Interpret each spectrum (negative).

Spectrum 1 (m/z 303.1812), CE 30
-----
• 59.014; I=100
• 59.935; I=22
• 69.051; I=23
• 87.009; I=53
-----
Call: The ion is C15H27O6-. Retention time: 28.1 min.
Fragment ions: 87.009 C3H3O3-; 59.014 C2H3O2-

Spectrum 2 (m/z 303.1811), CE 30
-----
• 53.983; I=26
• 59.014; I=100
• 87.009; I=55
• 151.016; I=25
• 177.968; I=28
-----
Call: The ion is C15H27O6-. Retention time: 28.2 min.
Fragment ions: 87.009 C3H3O3-; 59.014 C2H3O2-

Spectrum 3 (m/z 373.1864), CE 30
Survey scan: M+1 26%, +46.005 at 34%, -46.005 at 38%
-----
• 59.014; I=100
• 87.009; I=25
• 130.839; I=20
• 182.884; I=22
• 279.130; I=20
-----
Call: The ion is C18H29O8-. Retention time: 28.2 min.
Fragment ions: 87.009 C3H3O3-; 59.014 C2H3O2-

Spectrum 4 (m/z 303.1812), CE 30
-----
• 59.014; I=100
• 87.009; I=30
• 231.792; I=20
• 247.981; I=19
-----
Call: The ion is C15H27O6-. Retention time: 28.3 min.
Fragment ions: 87.009 C3H3O3-; 59.014 C2H3O2-

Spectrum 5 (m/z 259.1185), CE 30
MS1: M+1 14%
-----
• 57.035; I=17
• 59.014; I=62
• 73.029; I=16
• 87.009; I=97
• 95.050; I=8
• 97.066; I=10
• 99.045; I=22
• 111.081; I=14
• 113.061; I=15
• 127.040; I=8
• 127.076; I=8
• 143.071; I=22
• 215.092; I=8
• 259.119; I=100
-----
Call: The ion is C12H19O6-. Retention time: 28.4 min.
Fragment ions: 259.119 precursor; 215.092 C10H15O5- (C2H4O lost); 143.071 C7H11O3- (C5H8O3 lost); 127.076 C7H11O2- (C5H8O4 lost); 127.040 C6H7O3- (C6H12O3 lost); 113.061 C6H9O2- (C6H10O4 lost); 111.081 C7H11O- (C5H8O5 lost); 99.045 C5H7O2- (C7H12O4 lost); 97.066 C6H9O- (C6H10O5 lost); 95.050 C6H7O- (C6H12O5 lost); 87.009 C3H3O3- (C9H16O3 lost); 73.029 C3H5O2- (C9H14O4 lost); 59.014 C2H3O2-; 57.035 C3H5O-

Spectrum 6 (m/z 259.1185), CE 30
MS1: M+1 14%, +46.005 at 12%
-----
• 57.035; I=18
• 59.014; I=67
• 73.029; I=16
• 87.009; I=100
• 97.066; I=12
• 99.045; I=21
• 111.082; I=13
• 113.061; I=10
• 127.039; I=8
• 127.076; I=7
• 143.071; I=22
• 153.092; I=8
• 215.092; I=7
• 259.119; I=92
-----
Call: The ion is C12H19O6-. Retention time: 28.2 min.
Fragment ions: 259.119 precursor; 215.092 C10H15O5- (C2H4O lost); 153.092 C9H13O2- (C3H6O4 lost); 143.071 C7H11O3- (C5H8O3 lost); 127.076 C7H11O2- (C5H8O4 lost); 127.039 C6H7O3- (C6H12O3 lost); 113.061 C6H9O2- (C6H10O4 lost); 111.082 C7H11O- (C5H8O5 lost); 99.045 C5H7O2- (C7H12O4 lost); 97.066 C6H9O- (C6H10O5 lost); 87.009 C3H3O3- (C9H16O3 lost); 73.029 C3H5O2- (C9H14O4 lost); 59.014 C2H3O2-; 57.035 C3H5O-

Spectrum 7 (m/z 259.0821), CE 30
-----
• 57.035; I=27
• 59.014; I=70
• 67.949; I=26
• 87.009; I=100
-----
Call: The ion is C11H15O7-. Retention time: 28.4 min.
Fragment ions: 87.009 C3H3O3- (C8H12O4 lost); 59.014 C2H3O2-; 57.035 C3H5O-
Possible structures for C11H16O7 [M-H]- (probability): CC(=O)C1(O)OC(C)C(O)(C(C)=O)C1(O)C(C)=O (0.26); CC(=O)OC1C(C)OC(O)(C(C)=O)C1(O)C(C)=O (0.17); CC(=O)OC1C(C)OC(O)(C(C)=O)C1OC(C)=O (0.04); none of these (0.53)

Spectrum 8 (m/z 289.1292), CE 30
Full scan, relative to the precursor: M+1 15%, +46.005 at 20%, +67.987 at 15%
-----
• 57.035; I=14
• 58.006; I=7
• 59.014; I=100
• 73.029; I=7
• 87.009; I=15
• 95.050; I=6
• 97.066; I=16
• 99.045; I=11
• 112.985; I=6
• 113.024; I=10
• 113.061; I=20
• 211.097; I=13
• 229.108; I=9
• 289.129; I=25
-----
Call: The ion is C13H21O7-. Retention time: 28.3 min.
Fragment ions: 289.129 precursor; 229.108 C11H17O5- (C2H4O2 lost); 211.097 C11H15O4- (C2H6O3 lost); 113.061 C6H9O2- (C7H12O5 lost); 113.024 C5H5O3- (C8H16O4 lost); 99.045 C5H7O2- (C8H14O5 lost); 97.066 C6H9O- (C7H12O6 lost); 95.050 C6H7O- (C7H14O6 lost); 87.009 C3H3O3-; 73.029 C3H5O2-; 59.014 C2H3O2-; 57.035 C3H5O-

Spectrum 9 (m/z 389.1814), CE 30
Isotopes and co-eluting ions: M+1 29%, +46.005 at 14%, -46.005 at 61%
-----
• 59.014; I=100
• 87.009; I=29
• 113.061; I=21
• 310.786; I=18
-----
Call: The ion is C18H29O9-. Retention time: 28.3 min.
Fragment ions: 113.061 C6H9O2-; 87.009 C3H3O3-; 59.014 C2H3O2-

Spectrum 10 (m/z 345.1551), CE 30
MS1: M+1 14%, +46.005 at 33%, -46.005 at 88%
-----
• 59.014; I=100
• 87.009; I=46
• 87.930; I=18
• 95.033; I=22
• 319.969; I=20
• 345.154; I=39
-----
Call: The ion is C16H25O8-. Retention time: 28.4 min.
Fragment ions: 345.154 precursor; 87.009 C3H3O3-; 59.014 C2H3O2-

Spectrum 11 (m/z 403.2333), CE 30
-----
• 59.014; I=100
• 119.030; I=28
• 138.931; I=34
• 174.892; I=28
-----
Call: The ion is C20H35O8-. Retention time: 28.3 min.
Fragment ions: 59.014 C2H3O2-

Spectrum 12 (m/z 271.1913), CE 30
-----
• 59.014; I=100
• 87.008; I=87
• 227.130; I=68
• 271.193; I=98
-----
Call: The ion is C15H27O4-. Retention time: 28.4 min.
Fragment ions: 271.193 precursor; 227.130 C12H19O4- (C3H8 lost); 87.008 C3H3O3- (C12H24O lost); 59.014 C2H3O2-

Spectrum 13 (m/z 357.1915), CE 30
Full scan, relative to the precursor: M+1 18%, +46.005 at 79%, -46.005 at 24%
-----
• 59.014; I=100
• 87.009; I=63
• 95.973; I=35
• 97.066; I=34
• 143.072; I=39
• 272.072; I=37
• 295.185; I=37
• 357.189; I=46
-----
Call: The ion is C18H29O7-. Retention time: 28.1 min.
Fragment ions: 357.189 precursor; 143.072 C7H11O3-; 97.066 C6H9O-; 87.009 C3H3O3-; 59.014 C2H3O2-

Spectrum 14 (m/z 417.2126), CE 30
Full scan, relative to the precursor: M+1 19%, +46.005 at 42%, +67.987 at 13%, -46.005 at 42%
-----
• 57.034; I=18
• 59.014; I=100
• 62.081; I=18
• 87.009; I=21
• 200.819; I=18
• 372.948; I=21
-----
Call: The ion is C20H33O9-. Retention time: 28.2 min.
Fragment ions: 87.009 C3H3O3-; 59.014 C2H3O2-; 57.034 C3H5O-

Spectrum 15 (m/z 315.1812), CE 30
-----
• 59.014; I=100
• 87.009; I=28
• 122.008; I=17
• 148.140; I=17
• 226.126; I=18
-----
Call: The ion is C16H27O6-. Retention time: 28.2 min.
Fragment ions: 87.009 C3H3O3-; 59.014 C2H3O2-

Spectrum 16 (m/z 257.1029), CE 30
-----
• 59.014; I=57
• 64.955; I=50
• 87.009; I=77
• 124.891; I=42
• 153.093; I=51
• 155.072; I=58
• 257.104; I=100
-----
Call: The ion is C12H17O6-. Retention time: 28.2 min.
Fragment ions: 257.104 precursor; 155.072 C8H11O3- (C4H6O3 lost); 153.093 C9H13O2- (C3H4O4 lost); 87.009 C3H3O3- (C9H14O3 lost); 59.014 C2H3O2- (C10H14O4 lost)

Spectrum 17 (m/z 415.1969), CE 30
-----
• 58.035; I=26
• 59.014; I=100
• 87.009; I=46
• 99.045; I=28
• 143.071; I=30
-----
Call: The ion is C20H31O9-. Retention time: 28.2 min.
Fragment ions: 143.071 C7H11O3-; 99.045 C5H7O2-; 87.009 C3H3O3-; 59.014 C2H3O2-

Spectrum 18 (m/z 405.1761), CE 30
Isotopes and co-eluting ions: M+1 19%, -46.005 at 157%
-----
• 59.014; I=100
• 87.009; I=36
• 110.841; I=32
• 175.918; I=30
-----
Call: The ion is C18H29O10-. Retention time: 28.4 min.
Fragment ions: 87.009 C3H3O3-; 59.014 C2H3O2-

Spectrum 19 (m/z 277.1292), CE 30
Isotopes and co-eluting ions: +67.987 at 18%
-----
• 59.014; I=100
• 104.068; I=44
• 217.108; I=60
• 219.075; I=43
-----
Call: The ion is C12H21O7-. Retention time: 28.1 min.
Fragment ions: 217.108 C10H17O5- (C2H4O2 lost); 59.014 C2H3O2-

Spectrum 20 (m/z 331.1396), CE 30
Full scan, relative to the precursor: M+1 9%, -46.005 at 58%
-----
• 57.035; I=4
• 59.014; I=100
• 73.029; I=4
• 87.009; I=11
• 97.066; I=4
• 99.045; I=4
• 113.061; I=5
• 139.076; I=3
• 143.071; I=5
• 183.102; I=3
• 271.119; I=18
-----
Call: The ion is C15H23O8-. Retention time: 28.2 min.
Fragment ions: 271.119 C13H19O6- (C2H4O2 lost); 143.071 C7H11O3- (C8H12O5 lost); 113.061 C6H9O2-; 87.009 C3H3O3-; 59.014 C2H3O2-; 57.035 C3H5O-

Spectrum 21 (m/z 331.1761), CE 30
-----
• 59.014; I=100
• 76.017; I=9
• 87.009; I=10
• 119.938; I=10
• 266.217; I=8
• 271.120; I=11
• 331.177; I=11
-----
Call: The ion is C16H27O7-. Retention time: 28.3 min.
Fragment ions: 331.177 precursor; 271.120 C13H19O6- (C3H8O lost); 87.009 C3H3O3-; 59.014 C2H3O2-

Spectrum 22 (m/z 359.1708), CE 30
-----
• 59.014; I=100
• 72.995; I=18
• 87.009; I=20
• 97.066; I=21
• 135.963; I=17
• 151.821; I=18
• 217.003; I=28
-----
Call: The ion is C17H27O8-. Retention time: 28.4 min.
Fragment ions: 97.066 C6H9O-; 87.009 C3H3O3-; 59.014 C2H3O2-

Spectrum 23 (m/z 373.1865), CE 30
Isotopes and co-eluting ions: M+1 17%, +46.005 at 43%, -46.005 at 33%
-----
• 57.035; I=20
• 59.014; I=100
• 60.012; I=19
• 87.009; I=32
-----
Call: The ion is C18H29O8-. Retention time: 28.3 min.
Fragment ions: 87.009 C3H3O3-; 59.014 C2H3O2-; 57.035 C3H5O-

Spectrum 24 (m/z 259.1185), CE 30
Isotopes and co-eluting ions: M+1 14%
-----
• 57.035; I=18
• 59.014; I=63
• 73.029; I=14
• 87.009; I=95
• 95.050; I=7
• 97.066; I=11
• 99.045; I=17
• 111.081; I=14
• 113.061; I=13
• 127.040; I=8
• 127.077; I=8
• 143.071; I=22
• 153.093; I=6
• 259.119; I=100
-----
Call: The ion is C12H19O6-. Retention time: 28.3 min.
Fragment ions: 259.119 precursor; 153.093 C9H13O2- (C3H6O4 lost); 143.071 C7H11O3- (C5H8O3 lost); 127.077 C7H11O2- (C5H8O4 lost); 127.040 C6H7O3- (C6H12O3 lost); 113.061 C6H9O2- (C6H10O4 lost); 111.081 C7H11O- (C5H8O5 lost); 99.045 C5H7O2- (C7H12O4 lost); 97.066 C6H9O- (C6H10O5 lost); 95.050 C6H7O- (C6H12O5 lost); 87.009 C3H3O3- (C9H16O3 lost); 73.029 C3H5O2- (C9H14O4 lost); 59.014 C2H3O2-; 57.035 C3H5O-

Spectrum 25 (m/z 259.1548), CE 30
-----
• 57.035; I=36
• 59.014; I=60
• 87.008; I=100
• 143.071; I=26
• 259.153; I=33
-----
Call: The ion is C13H23O5-. Retention time: 28.2 min.
Fragment ions: 259.153 precursor; 143.071 C7H11O3- (C6H12O2 lost); 87.008 C3H3O3- (C10H20O2 lost); 59.014 C2H3O2-; 57.035 C3H5O-

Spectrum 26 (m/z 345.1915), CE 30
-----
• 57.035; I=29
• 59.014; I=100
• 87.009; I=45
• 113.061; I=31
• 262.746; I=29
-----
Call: The ion is C17H29O7-. Retention time: 28.2 min.
Fragment ions: 113.061 C6H9O2-; 87.009 C3H3O3-; 59.014 C2H3O2-; 57.035 C3H5O-

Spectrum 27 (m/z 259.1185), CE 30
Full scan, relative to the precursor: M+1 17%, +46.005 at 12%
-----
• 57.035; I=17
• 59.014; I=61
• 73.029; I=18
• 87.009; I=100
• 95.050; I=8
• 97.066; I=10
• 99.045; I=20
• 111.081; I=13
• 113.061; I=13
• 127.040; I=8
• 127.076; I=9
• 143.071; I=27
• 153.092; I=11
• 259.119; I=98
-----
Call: The ion is C12H19O6-. Retention time: 28.1 min.
Fragment ions: 259.119 precursor; 153.092 C9H13O2- (C3H6O4 lost); 143.071 C7H11O3- (C5H8O3 lost); 127.076 C7H11O2- (C5H8O4 lost); 127.040 C6H7O3- (C6H12O3 lost); 113.061 C6H9O2- (C6H10O4 lost); 111.081 C7H11O- (C5H8O5 lost); 99.045 C5H7O2- (C7H12O4 lost); 97.066 C6H9O- (C6H10O5 lost); 95.050 C6H7O- (C6H12O5 lost); 87.009 C3H3O3- (C9H16O3 lost); 73.029 C3H5O2- (C9H14O4 lost); 59.014 C2H3O2-; 57.035 C3H5O-

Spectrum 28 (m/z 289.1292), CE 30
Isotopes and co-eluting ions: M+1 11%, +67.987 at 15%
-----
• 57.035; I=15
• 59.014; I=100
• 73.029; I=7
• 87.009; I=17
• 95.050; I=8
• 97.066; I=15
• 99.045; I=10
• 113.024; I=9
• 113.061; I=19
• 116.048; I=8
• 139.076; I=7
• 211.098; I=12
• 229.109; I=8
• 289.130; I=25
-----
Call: The ion is C13H21O7-. Retention time: 28.4 min.
Fragment ions: 289.130 precursor; 229.109 C11H17O5- (C2H4O2 lost); 211.098 C11H15O4- (C2H6O3 lost); 139.076 C8H11O2- (C5H10O5 lost); 113.061 C6H9O2- (C7H12O5 lost); 113.024 C5H5O3- (C8H16O4 lost); 99.045 C5H7O2- (C8H14O5 lost); 97.066 C6H9O- (C7H12O6 lost); 95.050 C6H7O- (C7H14O6 lost); 87.009 C3H3O3-; 73.029 C3H5O2-; 59.014 C2H3O2-; 57.035 C3H5O-

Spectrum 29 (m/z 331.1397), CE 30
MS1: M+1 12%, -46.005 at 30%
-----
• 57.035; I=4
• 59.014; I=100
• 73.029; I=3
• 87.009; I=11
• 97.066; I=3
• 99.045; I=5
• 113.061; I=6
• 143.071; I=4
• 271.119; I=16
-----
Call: The ion is C15H23O8-. Retention time: 28.3 min.
Fragment ions: 271.119 C13H19O6- (C2H4O2 lost); 113.061 C6H9O2-; 99.045 C5H7O2-; 87.009 C3H3O3-; 59.014 C2H3O2-; 57.035 C3H5O-

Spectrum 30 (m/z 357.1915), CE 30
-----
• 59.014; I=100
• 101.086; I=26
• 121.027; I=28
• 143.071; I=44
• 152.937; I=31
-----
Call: The ion is C18H29O7-. Retention time: 28.4 min.
Fragment ions: 143.071 C7H11O3-; 59.014 C2H3O2-

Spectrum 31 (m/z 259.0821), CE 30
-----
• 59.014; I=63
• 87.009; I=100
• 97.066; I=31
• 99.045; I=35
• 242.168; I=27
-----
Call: The ion is C11H15O7-. Retention time: 28.2 min.
Fragment ions: 99.045 C5H7O2- (C6H8O5 lost); 97.066 C6H9O- (C5H6O6 lost); 87.009 C3H3O3- (C8H12O4 lost); 59.014 C2H3O2-

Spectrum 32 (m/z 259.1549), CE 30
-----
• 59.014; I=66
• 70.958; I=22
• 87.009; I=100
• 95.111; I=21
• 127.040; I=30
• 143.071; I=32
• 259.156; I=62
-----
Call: The ion is C13H23O5-. Retention time: 28.4 min.
Fragment ions: 259.156 precursor; 143.071 C7H11O3- (C6H12O2 lost); 127.040 C6H7O3- (C7H16O2 lost); 87.009 C3H3O3- (C10H20O2 lost); 59.014 C2H3O2-

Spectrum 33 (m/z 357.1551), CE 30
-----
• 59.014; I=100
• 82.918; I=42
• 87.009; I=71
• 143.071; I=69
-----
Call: The ion is C17H25O8-. Retention time: 28.2 min.
Fragment ions: 143.071 C7H11O3-; 87.009 C3H3O3-; 59.014 C2H3O2-

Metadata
Species: Caenorhabditis elegans
Mass spectrometer: Thermo Orbitrap ID-X Tribrid
Sample metadata: method: negative mode lipidomics, C18; time: day 1 adult; genotype: osm-8(dr170) mutant; material: whole worms (day 1 adults); medium: NGM plates with OP50, 51 mM NaCl; chromatography: Reversed phase; Thermo Accucore Vanquish C18+ UHPLC (100 x 2.1mm, 1.5um)
Data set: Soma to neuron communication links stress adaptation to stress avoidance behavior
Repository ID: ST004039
